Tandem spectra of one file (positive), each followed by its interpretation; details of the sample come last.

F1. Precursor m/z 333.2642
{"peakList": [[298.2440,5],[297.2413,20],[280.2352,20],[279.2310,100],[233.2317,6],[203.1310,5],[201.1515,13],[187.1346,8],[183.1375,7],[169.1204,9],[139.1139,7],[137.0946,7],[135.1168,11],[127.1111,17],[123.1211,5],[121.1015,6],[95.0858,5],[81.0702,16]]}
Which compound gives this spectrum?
Ion C18H37O5+, likely [M+H]+ of C18H36O5; structure open. Likely class: Fatty Acyls. tR 4.7 min.
Possible structures for C18H36O5 [M+H]+ (probability): 10,11,12-trihydroxyoctadecanoic acid, CCCCCCC(O)C(O)C(O)CCCCCCCCC(=O)O, p=9%; 9,11,12-trihydroxyoctadecanoic acid, CCCCCCC(O)C(O)CC(O)CCCCCCCC(=O)O, p=4%; 9,10,12-trihydroxyoctadecanoic acid, CCCCCCC(O)CC(O)C(O)CCCCCCCC(=O)O, p=4%; Isophloionolic acid, O=C(O)CCCCCCCC(O)C(O)CCCCCCCCO, p=3%; not listed, p=80%
Peak assignments: 81.0702 = C6H9+; 95.0858 = C7H11+; 121.1015 = C9H13+; 127.1111 = C8H15O+; 135.1168 = C10H15+ (loss of C8H22O5); 183.1375 = C11H19O2+ (loss of C7H18O3); 279.2310 = C18H31O2+ (loss of 3 H2O); 297.2413 = C18H33O3+ (loss of 2 H2O)

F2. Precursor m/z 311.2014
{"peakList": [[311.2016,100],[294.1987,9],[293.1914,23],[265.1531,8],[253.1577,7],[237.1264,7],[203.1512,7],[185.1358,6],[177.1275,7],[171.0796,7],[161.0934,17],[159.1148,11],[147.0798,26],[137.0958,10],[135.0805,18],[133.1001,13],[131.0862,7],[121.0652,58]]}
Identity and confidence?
Composition C21H27O2+; not identified further. May be an in-source fragment. tR 4.1 min.
Peak assignments: 121.0652 = C8H9O+ (loss of C13H18O); 131.0862 = C10H11+ (loss of C11H16O2); 133.1001 = C10H13+ (loss of C11H14O2); 135.0805 = C9H11O+ (loss of C12H16O); 137.0958 = C9H13O+ (loss of C12H14O); 147.0798 = C10H11O+ (loss of C11H16O); 171.0796 = C12H11O+ (loss of C9H16O); 177.1275 = C12H17O+ (loss of C9H10O); 237.1264 = C17H17O+ (loss of C4H10O); 253.1577 = C18H21O+ (loss of C3H6O); 294.1987 = C21H26O+•; 311.2016 = C21H27O2+ precursor

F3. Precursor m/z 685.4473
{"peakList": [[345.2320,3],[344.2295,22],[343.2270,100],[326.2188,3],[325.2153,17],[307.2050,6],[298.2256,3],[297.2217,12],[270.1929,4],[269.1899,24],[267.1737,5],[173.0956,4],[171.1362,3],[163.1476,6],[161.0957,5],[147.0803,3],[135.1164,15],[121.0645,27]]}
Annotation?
Composition C44H61O6+; not identified further. tR 5.0 min.
Peak assignments: 121.0645 = C8H9O+; 135.1164 = C10H15+; 161.0957 = C11H13O+; 163.1476 = C12H19+; 173.0956 = C12H13O+; 267.1737 = C19H23O+; 269.1899 = C19H25O+; 297.2217 = C21H29O+; 307.2050 = C22H27O+; 325.2153 = C22H29O2+; 343.2270 = C22H31O3+

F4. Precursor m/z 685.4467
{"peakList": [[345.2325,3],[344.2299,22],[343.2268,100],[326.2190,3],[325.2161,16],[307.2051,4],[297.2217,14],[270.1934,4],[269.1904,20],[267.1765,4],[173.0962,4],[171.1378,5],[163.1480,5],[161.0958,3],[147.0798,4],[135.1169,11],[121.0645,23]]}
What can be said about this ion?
Composition C44H61O6+; not identified further. tR 5.0 min.
Peak assignments: 121.0645 = C8H9O+; 135.1169 = C10H15+; 163.1480 = C12H19+; 171.1378 = C10H19O2+; 269.1904 = C19H25O+; 297.2217 = C21H29O+; 307.2051 = C22H27O+; 325.2161 = C22H29O2+; 343.2268 = C22H31O3+

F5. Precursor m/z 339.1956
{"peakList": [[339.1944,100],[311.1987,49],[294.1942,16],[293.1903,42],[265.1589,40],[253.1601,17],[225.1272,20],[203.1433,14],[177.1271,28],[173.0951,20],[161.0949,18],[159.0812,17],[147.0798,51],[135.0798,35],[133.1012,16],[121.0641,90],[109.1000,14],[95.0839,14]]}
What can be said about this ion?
Composition C22H27O3+; not identified further. tR 4.1 min.
Peak assignments: 109.1000 = C8H13+; 121.0641 = C8H9O+; 133.1012 = C10H13+; 135.0798 = C9H11O+; 147.0798 = C10H11O+ (loss of C12H16O2); 161.0949 = C11H13O+ (loss of C11H14O2); 173.0951 = C12H13O+ (loss of C10H14O2); 177.1271 = C12H17O+ (loss of C10H10O2); 203.1433 = C14H19O+ (loss of C8H8O2); 225.1272 = C16H17O+ (loss of C6H10O2); 265.1589 = C19H21O+ (loss of C3H6O2); 293.1903 = C21H25O+ (loss of CH2O2); 311.1987 = C21H27O2+ (loss of CO); 339.1944 = C22H27O3+ precursor

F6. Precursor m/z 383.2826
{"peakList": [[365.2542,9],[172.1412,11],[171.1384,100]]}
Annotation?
Unknown. tR 4.9 min.

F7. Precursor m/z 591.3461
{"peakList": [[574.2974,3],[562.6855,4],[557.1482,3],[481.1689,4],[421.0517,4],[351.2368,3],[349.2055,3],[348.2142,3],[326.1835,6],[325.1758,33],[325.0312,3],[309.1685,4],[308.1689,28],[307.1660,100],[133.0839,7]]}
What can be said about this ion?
Composition C38H48NaO4+; not identified further. This ion alone may not settle the call. tR 4.4 min.
Peak assignments: 307.1660 = C19H24NaO2+; 325.1758 = C19H26NaO3+

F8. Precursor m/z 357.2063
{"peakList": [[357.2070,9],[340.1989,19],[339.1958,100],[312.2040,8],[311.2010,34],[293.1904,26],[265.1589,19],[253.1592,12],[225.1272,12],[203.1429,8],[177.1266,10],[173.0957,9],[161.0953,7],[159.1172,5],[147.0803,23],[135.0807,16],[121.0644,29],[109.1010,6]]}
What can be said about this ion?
Composition C22H29O4+; not identified further. tR 4.1 min.
Peak assignments: 109.1010 = C8H13+; 121.0644 = C8H9O+; 135.0807 = C9H11O+; 147.0803 = C10H11O+; 159.1172 = C12H15+ (loss of C10H14O4); 161.0953 = C11H13O+ (loss of C11H16O3); 173.0957 = C12H13O+ (loss of C10H16O3); 177.1266 = C12H17O+ (loss of C10H12O3); 203.1429 = C14H19O+ (loss of C8H10O3); 225.1272 = C16H17O+ (loss of C6H12O3); 253.1592 = C18H21O+ (loss of C4H8O3); 265.1589 = C19H21O+ (loss of C3H8O3); 293.1904 = C21H25O+ (loss of CH2O2 + H2O); 311.2010 = C21H27O2+ (loss of CH2O2); 339.1958 = C22H27O3+ (loss of H2O); 357.2070 = C22H29O4+ precursor

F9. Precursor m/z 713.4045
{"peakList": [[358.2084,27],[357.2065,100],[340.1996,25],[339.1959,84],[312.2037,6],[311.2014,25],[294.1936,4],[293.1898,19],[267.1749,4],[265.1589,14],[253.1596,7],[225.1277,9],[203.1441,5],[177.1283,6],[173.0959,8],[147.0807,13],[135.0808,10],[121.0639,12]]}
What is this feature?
Composition C44H57O8+; not identified further. tR 4.1 min.
Peak assignments: 121.0639 = C8H9O+; 135.0808 = C9H11O+; 147.0807 = C10H11O+; 173.0959 = C12H13O+; 225.1277 = C16H17O+; 253.1596 = C18H21O+; 265.1589 = C19H21O+; 293.1898 = C21H25O+; 311.2014 = C21H27O2+; 339.1959 = C22H27O3+; 357.2065 = C22H29O4+

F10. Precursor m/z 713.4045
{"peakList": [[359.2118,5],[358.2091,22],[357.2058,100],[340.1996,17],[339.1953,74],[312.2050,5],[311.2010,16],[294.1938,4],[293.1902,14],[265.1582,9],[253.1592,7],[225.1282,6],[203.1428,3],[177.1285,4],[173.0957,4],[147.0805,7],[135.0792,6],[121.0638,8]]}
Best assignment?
Composition C44H57O8+; not identified further. tR 4.1 min.
Peak assignments: 121.0638 = C8H9O+; 135.0792 = C9H11O+; 147.0805 = C10H11O+; 173.0957 = C12H13O+; 225.1282 = C16H17O+; 253.1592 = C18H21O+; 265.1582 = C19H21O+; 293.1902 = C21H25O+; 311.2010 = C21H27O2+; 339.1953 = C22H27O3+; 357.2058 = C22H29O4+

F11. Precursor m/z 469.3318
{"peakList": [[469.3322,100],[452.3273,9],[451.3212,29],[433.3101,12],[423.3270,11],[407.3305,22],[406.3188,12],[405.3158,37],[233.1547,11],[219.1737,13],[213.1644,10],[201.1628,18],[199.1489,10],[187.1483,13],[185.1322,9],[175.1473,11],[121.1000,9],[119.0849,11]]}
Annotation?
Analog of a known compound (C=C(C)C1CCC2(C(=O)O)CCC3(C)C(CCC4C5(C)CCC(=O)C(C)(C)C5C(O)CC43C)C12); mass difference -2.0157, -H2. So [M+H]+ of C30H44O4. The link is tentative. tR 4.3 min.
Peak assignments: 119.0849 = C9H11+; 121.1000 = C9H13+; 175.1473 = C13H19+; 185.1322 = C14H17+; 187.1483 = C14H19+; 199.1489 = C15H19+; 201.1628 = C15H21+; 213.1644 = C16H21+; 219.1737 = C15H23O+; 405.3158 = C29H41O+ (loss of CH2O2 + H2O); 407.3305 = C29H43O+ (loss of CH2O3); 433.3101 = C30H41O2+ (loss of 2 H2O); 451.3212 = C30H43O3+ (loss of H2O); 469.3322 = C30H45O4+ precursor

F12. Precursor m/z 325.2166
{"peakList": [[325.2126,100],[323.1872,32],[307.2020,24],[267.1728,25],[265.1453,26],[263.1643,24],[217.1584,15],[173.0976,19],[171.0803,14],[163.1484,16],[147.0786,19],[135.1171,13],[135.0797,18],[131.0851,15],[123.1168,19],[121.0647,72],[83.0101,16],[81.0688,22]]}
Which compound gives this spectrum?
Composition C22H29O2+; not identified further. tR 5.0 min.
Possible structures (probability): 3-oxo-23,24-bisnorchola-1,4-dien-22-oate, CC(C(=O)O)C1CCC2C3CCC4=CC(=O)C=CC4(C)C3CCC12C as [M+H-H2O]+, p=11%; CC12C=CC(=O)C=C1CCC1C2CCC2(C)C1CCC21CCC1=O as [M+H]+, p=6%; not listed, p=83%
Peak assignments: 81.0688 = C6H9+; 121.0647 = C8H9O+; 123.1168 = C9H15+; 131.0851 = C10H11+ (loss of C12H18O2); 135.0797 = C9H11O+ (loss of C13H18O); 135.1171 = C10H15+ (loss of C12H14O2); 163.1484 = C12H19+ (loss of C10H10O2); 171.0803 = C12H11O+ (loss of C10H18O); 217.1584 = C15H21O+ (loss of C7H8O); 267.1728 = C19H23O+ (loss of C3H6O); 325.2126 = C22H29O2+ precursor

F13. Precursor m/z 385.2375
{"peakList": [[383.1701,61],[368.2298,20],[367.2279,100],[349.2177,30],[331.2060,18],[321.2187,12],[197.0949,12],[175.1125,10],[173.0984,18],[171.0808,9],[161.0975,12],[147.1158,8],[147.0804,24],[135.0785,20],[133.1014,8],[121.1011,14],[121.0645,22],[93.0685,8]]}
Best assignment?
Ion C24H33O4+, likely [M+H]+ of C24H32O4; structure open. tR 4.6 min.
Possible structures for C24H32O4 [M+H]+ (probability): CC(CCC(=O)O)C1CCC2C3CCC4=CC(=O)C=CC4(C)C3CC(=O)C12C, p=29%; CC12C=CC(=O)C=C1CCC1C2CCC2(C)C1C1CCC1C2(O)CCC(=O)O, p=7%; not listed, p=64%
Peak assignments: 121.0645 = C8H9O+; 121.1011 = C9H13+; 133.1014 = C10H13+; 147.0804 = C10H11O+; 147.1158 = C11H15+; 171.0808 = C12H11O+; 197.0949 = C14H13O+ (loss of C10H20O3); 321.2187 = C23H29O+ (loss of CH2O2 + H2O); 331.2060 = C24H27O+ (loss of 3 H2O); 367.2279 = C24H31O3+ (loss of H2O)

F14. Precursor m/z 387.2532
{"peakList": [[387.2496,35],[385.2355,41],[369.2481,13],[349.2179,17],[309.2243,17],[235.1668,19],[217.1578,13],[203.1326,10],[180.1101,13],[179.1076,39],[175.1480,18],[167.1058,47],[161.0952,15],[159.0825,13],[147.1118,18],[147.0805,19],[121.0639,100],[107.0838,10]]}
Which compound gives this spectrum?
Ion C24H35O4+, likely [M+H]+ of C24H34O4; structure open. Likely class: Steroids and steroid derivatives. tR 4.7 min.
Peak assignments: 121.0639 = C8H9O+; 147.0805 = C10H11O+; 161.0952 = C11H13O+; 167.1058 = C10H15O2+; 175.1480 = C13H19+; 217.1578 = C15H21O+ (loss of C9H14O3); 387.2496 = C24H35O4+ precursor

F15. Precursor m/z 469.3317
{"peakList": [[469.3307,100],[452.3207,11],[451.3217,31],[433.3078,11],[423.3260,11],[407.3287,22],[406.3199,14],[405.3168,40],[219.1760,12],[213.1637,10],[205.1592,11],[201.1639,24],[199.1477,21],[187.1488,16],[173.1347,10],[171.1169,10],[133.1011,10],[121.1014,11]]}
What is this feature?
Composition C30H45O4+; not identified further. tR 4.3 min.
Peak assignments: 121.1014 = C9H13+; 133.1011 = C10H13+; 171.1169 = C13H15+; 187.1488 = C14H19+; 199.1477 = C15H19+; 201.1639 = C15H21+; 205.1592 = C14H21O+; 213.1637 = C16H21+; 405.3168 = C29H41O+ (loss of CH2O2 + H2O); 407.3287 = C29H43O+ (loss of CH2O3); 423.3260 = C29H43O2+ (loss of CH2O2); 433.3078 = C30H41O2+ (loss of 2 H2O); 451.3217 = C30H43O3+ (loss of H2O); 469.3307 = C30H45O4+ precursor

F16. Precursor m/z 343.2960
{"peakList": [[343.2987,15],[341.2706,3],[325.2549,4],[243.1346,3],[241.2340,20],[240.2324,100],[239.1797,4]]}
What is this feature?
Composition C19H39N2O3+; not identified further. Likely class: Carboxylic acids and derivatives. tR 4.7 min.
Peak assignments: 240.2324 = C15H30NO+ (loss of C4H9NO2); 343.2987 = C19H39N2O3+ precursor

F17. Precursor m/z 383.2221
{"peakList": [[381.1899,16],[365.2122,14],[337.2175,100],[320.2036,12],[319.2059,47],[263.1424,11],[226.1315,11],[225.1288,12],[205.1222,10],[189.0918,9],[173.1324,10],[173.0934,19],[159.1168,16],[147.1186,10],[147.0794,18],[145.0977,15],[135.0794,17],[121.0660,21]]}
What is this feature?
Composition C24H31O4+; not identified further. Likely class: Steroids and steroid derivatives. tR 4.5 min.
Possible structures (probability): CC(C=CC(=O)O)C1CCC2C3C(O)CC4=CC(=O)C=CC4(C)C3CC(O)C12C as [M+H-H2O]+, p=10%; CC(C=CC(=O)O)C1CCC2C3CCC4=CC(=O)C=CC4(C)C3CC(=O)C12C as [M+H]+ (in silico), p=9%; not listed, p=81%
Peak assignments: 135.0794 = C9H11O+; 147.0794 = C10H11O+; 159.1168 = C12H15+; 173.1324 = C13H17+; 205.1222 = C13H17O2+ (loss of C11H14O2); 263.1424 = C19H19O+ (loss of C5H12O3); 319.2059 = C23H27O+ (loss of CH2O2 + H2O); 337.2175 = C23H29O2+ (loss of CH2O2); 365.2122 = C24H29O3+ (loss of H2O)

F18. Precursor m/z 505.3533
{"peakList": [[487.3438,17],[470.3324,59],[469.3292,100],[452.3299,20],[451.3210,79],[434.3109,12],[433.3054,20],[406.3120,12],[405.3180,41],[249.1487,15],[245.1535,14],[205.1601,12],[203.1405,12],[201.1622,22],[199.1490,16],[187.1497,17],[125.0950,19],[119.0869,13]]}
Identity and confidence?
Ion C30H49O6+, likely [M+H]+ of C30H48O6; structure open. tR 4.6 min.
Peak assignments: 125.0950 = C8H13O+; 201.1622 = C15H21+; 245.1535 = C16H21O2+; 249.1487 = C15H21O3+; 405.3180 = C22H45O6+ (loss of C8H4); 451.3210 = C30H43O3+ (loss of 3 H2O); 452.3299 = C30H44O3+•; 469.3292 = C30H45O4+ (loss of 2 H2O); 487.3438 = C30H47O5+ (loss of H2O)

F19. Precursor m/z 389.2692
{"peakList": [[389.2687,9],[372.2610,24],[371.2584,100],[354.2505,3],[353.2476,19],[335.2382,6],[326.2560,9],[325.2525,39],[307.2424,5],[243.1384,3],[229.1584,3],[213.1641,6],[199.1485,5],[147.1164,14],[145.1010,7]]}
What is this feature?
Composition C24H37O4+; not identified further. tR 5.1 min.
Peak assignments: 145.1010 = C11H13+; 147.1164 = C11H15+; 199.1485 = C15H19+ (loss of C9H18O4); 213.1641 = C16H21+ (loss of C8H16O4); 307.2424 = C23H31+ (loss of CH6O4); 325.2525 = C23H33O+ (loss of CH2O2 + H2O); 335.2382 = C24H31O+ (loss of 3 H2O); 353.2476 = C24H33O2+ (loss of 2 H2O); 371.2584 = C24H35O3+ (loss of H2O); 389.2687 = C24H37O4+ precursor

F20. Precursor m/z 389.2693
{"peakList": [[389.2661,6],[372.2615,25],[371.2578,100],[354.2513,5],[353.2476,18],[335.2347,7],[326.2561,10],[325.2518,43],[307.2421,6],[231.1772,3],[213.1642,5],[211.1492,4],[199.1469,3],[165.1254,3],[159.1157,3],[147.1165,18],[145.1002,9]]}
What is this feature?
Composition C24H37O4+; not identified further. tR 5.1 min.
Peak assignments: 145.1002 = C11H13+; 147.1165 = C11H15+; 213.1642 = C16H21+ (loss of C8H16O4); 307.2421 = C23H31+ (loss of CH6O4); 325.2518 = C23H33O+ (loss of CH2O2 + H2O); 335.2347 = C24H31O+ (loss of 3 H2O); 353.2476 = C24H33O2+ (loss of 2 H2O); 371.2578 = C24H35O3+ (loss of H2O); 389.2661 = C24H37O4+ precursor

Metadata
Species: Homo sapiens
Mass spectrometer: maXis
Study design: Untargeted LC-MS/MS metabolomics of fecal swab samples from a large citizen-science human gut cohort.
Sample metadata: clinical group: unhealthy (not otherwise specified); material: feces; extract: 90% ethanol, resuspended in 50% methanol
Study: AmericanGut3K dataset
Repository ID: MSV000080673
